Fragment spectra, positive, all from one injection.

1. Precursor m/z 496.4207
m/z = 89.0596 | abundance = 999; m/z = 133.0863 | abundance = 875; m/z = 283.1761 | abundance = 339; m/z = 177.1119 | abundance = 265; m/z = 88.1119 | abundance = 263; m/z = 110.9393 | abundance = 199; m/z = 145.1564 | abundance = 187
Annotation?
The ion is C26H58NO7+. (p = 0.92). Elutes at 17.8 min. Collision energy 30.

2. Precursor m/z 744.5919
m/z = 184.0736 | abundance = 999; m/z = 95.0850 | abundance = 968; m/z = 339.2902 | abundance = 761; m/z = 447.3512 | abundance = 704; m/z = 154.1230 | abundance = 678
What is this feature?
Level 3: PC O-34:2 | C42H82NO7P | [M+H]+. Only the total of carbons and double bonds is known. Elutes at 17.8 min. Collision energy 30.
Annotated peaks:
  m/z 95.0850 C7H11+
  m/z 154.1230 C9H16NO+
  m/z 184.0736 C5H15NO4P+

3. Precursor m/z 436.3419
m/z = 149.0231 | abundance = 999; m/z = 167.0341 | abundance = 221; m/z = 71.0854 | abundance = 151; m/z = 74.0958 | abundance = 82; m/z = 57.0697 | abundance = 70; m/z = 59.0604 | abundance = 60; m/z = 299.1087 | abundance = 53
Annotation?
Ion C26H46NO4+, likely [M+NH4]+ of C26H42O4; structure open. Likely class: Benzene and substituted derivatives. (p = 0.96). Elutes at 17.8 min. Collision energy 30.
Annotated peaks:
  m/z 57.0697 C4H9+
  m/z 71.0854 C5H11+
  m/z 149.0231 C8H5O3+
  m/z 167.0341 C8H7O4+

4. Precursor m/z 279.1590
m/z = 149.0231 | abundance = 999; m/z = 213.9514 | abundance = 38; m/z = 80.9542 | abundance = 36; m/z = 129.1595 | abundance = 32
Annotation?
The ion is C16H23O4+. Likely class: Benzene and substituted derivatives. (p = 0.96). Elutes at 17.9 min. Collision energy 30.
Chance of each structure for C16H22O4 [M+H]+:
  Dibutyl phthalate, CCCCOC(=O)c1ccccc1C(=O)OCCCC 0.26
  Diisobutyl phthalate, CC(C)COC(=O)c1ccccc1C(=O)OCC(C)C 0.06
  Octyl hydrogen phthalate, CCCCCCCCOC(=O)c1ccccc1C(=O)O 0.05
  something else 0.63
Annotated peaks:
  m/z 149.0231 C8H5O3+ (C8H18O lost)

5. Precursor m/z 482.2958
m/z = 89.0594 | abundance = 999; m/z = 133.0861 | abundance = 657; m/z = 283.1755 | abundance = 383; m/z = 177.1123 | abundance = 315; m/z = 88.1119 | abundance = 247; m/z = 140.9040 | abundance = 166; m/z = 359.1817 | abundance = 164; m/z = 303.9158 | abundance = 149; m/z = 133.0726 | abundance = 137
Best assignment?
The ion is C22H44NO10+. (p = 0.97). Elutes at 17.9 min. Collision energy 30.
Annotated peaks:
  m/z 88.1119 C5H14N+
  m/z 89.0594 C4H9O2+
  m/z 133.0861 C6H13O3+
  m/z 177.1123 C8H17O4+
  m/z 283.1755 C12H27O7+ (C10H17NO3 lost)

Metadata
Source: Caenorhabditis elegans
MS platform: Thermo Orbitrap ID-X Tribrid
Method: positive mode lipidomics, C18
Medium: NGM plates with OP50, 51 mM NaCl
Material: whole worms (day 1 adults)
Time: day 1 adult
Genotype: osm-8(dr170) mutant
Sample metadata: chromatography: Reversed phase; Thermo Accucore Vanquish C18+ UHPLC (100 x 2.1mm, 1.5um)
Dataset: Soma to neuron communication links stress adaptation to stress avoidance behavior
